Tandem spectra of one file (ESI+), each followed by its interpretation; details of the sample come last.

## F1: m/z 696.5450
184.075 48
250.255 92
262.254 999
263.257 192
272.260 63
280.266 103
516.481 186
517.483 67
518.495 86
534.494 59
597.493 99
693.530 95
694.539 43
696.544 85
Likely formula C40H73NO8 ([M+H]+, ion C40H74NO8+). Class: Sphingolipids. Confidence 0.98. It comes off at 10.0 min.
Fragment ions: 518.495 = C34H64NO2+; 516.481 = C34H62NO2+; 272.260 = C16H34NO2+; 262.254 = C18H32N+

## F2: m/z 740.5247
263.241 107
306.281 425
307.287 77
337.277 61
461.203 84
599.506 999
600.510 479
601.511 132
Level 3: PE 36:4 | C41H74NO8P | [M+H]+. It comes off at 13.0 min.
Fragment ions: 599.506 = C39H67O4+; 306.281 = C20H36NO+

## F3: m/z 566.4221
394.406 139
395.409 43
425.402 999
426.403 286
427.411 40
Fragments are those of a lysophosphatidylethanolamine. Mass fits LPE 24:0, C29H60NO7P, as [M+H]+. It comes off at 9.6 min.
Fragment ions: 425.402 = C27H53O3+; 394.406 = C26H52NO+

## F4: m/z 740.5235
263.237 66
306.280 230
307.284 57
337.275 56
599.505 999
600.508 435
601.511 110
[M+H]+ of PE 36:4, C41H74NO8P (rule-based lipid annotation). Sum composition; the individual chains are not resolved. It comes off at 13.1 min.
Fragment ions: 599.505 = C39H67O4+; 337.275 = C21H37O3+; 306.280 = C20H36NO+; 263.237 = C18H31O+

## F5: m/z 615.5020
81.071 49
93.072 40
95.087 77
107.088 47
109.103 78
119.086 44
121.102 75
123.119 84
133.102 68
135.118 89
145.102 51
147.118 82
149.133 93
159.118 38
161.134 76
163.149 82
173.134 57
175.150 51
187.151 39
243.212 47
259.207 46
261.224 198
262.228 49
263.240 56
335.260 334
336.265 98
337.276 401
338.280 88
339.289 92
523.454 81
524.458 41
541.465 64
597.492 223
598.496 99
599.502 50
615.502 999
Ion formula probably C39H67O5+. It comes off at 9.9 min.
Fragment ions: 615.502 = precursor; 597.492 = C39H65O4+ (H2O lost); 541.465 = C36H61O3+ (C3H6O2 lost); 524.458 = C36H60O2+•; 523.454 = C36H59O2+ (C3H8O3 lost); 337.276 = C21H37O3+; 335.260 = C21H35O3+; 259.207 = C18H27O+; 243.212 = C18H27+; 163.149 = C12H19+; 159.118 = C12H15+; 149.133 = C11H17+; 147.118 = C11H15+; 145.102 = C11H13+; 135.118 = C10H15+; 133.102 = C10H13+; 121.102 = C9H13+; 119.086 = C9H11+

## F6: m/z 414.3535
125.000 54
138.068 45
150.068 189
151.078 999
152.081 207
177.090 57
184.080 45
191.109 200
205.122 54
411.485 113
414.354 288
Unassigned. It comes off at 10.5 min.

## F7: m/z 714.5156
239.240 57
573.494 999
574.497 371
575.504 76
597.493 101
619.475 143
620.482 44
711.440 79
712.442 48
Unassigned. It comes off at 11.3 min.

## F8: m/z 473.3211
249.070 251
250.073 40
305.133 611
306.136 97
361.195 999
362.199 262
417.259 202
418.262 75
Likely formula C29H45O3P ([M+H]+, ion C29H46O3P+). Class: Benzene and substituted derivatives. Confidence 0.94. It comes off at 9.8 min.
Fragment ions: 417.259 = C25H38O3P+ (C4H8 lost); 361.195 = C21H30O3P+; 305.133 = C17H22O3P+
Ranked candidates for C29H45O3P [M+H]+: 0.25 CC(C)(C)c1ccc(OP(C)(=O)Oc2ccc(C(C)(C)C)cc2C(C)(C)C)c(C(C)(C)C)c1; 0.14 bis(2,4-ditert-butylphenyl) methyl phosphite, COP(Oc1ccc(C(C)(C)C)cc1C(C)(C)C)Oc1ccc(C(C)(C)C)cc1C(C)(C)C; 0.11 Cc1cc(C(C)(C)C)c(OP(O)Oc2ccc(C(C)(C)C)cc2C(C)(C)C)c(C(C)(C)C)c1; 0.50 other

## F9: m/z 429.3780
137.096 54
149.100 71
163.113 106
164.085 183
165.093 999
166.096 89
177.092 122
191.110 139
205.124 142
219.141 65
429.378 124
No annotation. It comes off at 11.1 min.

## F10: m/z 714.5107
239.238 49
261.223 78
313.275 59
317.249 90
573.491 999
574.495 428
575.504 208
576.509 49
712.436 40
Level 3: PE 34:3 | C39H72NO8P | [M+H]+. It comes off at 9.5 min.
Fragment ions: 575.504 = C37H67O4+; 573.491 = C37H65O4+; 317.249 = C21H33O2+; 313.275 = C19H37O3+; 261.223 = C18H29O+; 239.238 = C16H31O+

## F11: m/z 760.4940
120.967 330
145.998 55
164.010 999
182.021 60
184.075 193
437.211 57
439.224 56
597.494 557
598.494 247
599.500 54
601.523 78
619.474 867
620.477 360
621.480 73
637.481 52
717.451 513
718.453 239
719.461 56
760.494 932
Ion formula C41H72NNaO8P+; adduct and structure open. Class: Glycerophospholipids. Confidence 0.98. It comes off at 10.1 min.
Fragment ions: 760.494 = precursor; 717.451 = C39H67NaO8P+ (C2H5N lost); 601.523 = C39H69O4+; 437.211 = C23H34O6P+; 164.010 = C2H8NNaO4P+; 145.998 = C2H6NNaO3P+

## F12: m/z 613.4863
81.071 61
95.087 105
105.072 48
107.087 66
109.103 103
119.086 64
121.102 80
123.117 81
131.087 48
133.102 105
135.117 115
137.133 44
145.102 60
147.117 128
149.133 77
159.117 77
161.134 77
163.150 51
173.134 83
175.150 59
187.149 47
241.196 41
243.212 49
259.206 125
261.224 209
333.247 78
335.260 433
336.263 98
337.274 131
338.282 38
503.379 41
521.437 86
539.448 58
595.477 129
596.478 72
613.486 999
Likely formula C39H64O5 ([M+H]+, ion C39H65O5+). Class: Glycerolipids. Confidence 0.95. It comes off at 9.6 min.
Fragment ions: 613.486 = precursor; 539.448 = C36H59O3+ (C3H6O2 lost); 521.437 = C36H57O2+ (C3H8O3 lost); 337.274 = C21H37O3+; 335.260 = C21H35O3+; 259.206 = C18H27O+; 243.212 = C18H27+; 241.196 = C18H25+; 187.149 = C14H19+; 175.150 = C13H19+; 161.134 = C12H17+; 159.117 = C12H15+; 149.133 = C11H17+; 147.117 = C11H15+; 145.102 = C11H13+; 137.133 = C10H17+; 135.117 = C10H15+; 133.102 = C10H13+; 123.117 = C9H15+; 121.102 = C9H13+; 119.086 = C9H11+; 109.103 = C8H13+; 107.087 = C8H11+

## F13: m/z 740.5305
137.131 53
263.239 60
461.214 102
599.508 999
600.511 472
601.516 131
No confident match or formula. It comes off at 12.4 min.

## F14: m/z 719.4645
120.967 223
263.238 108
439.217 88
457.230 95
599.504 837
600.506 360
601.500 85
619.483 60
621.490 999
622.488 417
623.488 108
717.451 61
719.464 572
Likely formula C39H69O8P ([M+Na]+, ion C39H69NaO8P+). Confidence 0.97. It comes off at 13.0 min.
Fragment ions: 719.464 = precursor; 621.490 = C39H66NaO4+ (H3PO4 lost); 619.483 = C36H69NaO4P+ (C3O4 lost); 599.504 = C37H68NaO4+; 263.238 = C18H31O+

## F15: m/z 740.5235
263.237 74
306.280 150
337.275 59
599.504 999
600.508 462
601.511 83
phosphatidylethanolamine; PE 36:4; C41H74NO8P; [M+H]+. It comes off at 13.1 min.
Fragment ions: 599.504 = C39H67O4+; 337.275 = C21H37O3+; 306.280 = C20H36NO+; 263.237 = C18H31O+

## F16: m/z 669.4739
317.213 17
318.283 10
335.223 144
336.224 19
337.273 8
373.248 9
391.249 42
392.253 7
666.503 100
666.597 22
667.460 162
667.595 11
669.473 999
Unknown. It comes off at 9.5 min.

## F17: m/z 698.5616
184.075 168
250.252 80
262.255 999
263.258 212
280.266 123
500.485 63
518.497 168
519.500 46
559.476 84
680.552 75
Likely formula C40H75NO8 ([M+H]+, ion C40H76NO8+). Class: Sphingolipids. Confidence 0.98. It comes off at 10.2 min.
Fragment ions: 680.552 = C40H74NO7+ (H2O lost); 518.497 = C34H64NO2+; 500.485 = C34H62NO+; 280.266 = C18H34NO+; 262.255 = C18H32N+; 184.075 = C9H12O4+•

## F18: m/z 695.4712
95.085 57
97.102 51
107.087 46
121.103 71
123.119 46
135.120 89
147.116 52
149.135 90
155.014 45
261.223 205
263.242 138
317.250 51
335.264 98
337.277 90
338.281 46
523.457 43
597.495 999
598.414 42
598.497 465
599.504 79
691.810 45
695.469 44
No confident match or formula. It comes off at 11.3 min.

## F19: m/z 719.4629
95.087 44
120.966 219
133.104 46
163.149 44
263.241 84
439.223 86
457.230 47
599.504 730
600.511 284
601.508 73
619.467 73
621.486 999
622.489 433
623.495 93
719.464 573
Likely formula C39H69O8P ([M+Na]+, ion C39H69NaO8P+). Class: Glycerophospholipids. Confidence 0.97. It comes off at 13.0 min.
Fragment ions: 719.464 = precursor; 621.486 = C39H66NaO4+ (H3PO4 lost); 599.504 = C37H68NaO4+; 439.223 = C21H37NaO6P+; 163.149 = C12H19+

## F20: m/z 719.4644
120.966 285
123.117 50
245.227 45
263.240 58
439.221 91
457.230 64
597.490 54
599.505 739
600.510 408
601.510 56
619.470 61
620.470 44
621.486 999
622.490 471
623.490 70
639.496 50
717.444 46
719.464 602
Likely formula C39H69O8P ([M+Na]+, ion C39H69NaO8P+). Confidence 0.98. It comes off at 13.0 min.
Fragment ions: 719.464 = precursor; 639.496 = C39H68NaO5+ (HPO3 lost); 621.486 = C39H66NaO4+ (H3PO4 lost); 599.505 = C37H68NaO4+; 597.490 = C37H66NaO4+; 439.221 = C21H37NaO6P+; 245.227 = C18H29+; 123.117 = C9H15+

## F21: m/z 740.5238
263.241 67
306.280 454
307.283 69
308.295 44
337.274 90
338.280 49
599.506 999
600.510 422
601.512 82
Fragments are those of a phosphatidylethanolamine. Mass fits PE 36:4, C41H74NO8P, as [M+H]+. Only the total of carbons and double bonds is known. It comes off at 13.0 min.
Fragment ions: 599.506 = C39H67O4+; 337.274 = C21H37O3+; 308.295 = C20H38NO+; 306.280 = C20H36NO+

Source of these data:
Source given for the study: food metagenome
MS platform: maXis
Food category: food_source_plant
Method: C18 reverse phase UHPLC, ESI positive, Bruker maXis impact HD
Material: Walnuts
Extract: ethanol-water (19:1)
Setting: solid material, frozen
Dataset: GFOP - Food - Beverage - Data set 1
Tags: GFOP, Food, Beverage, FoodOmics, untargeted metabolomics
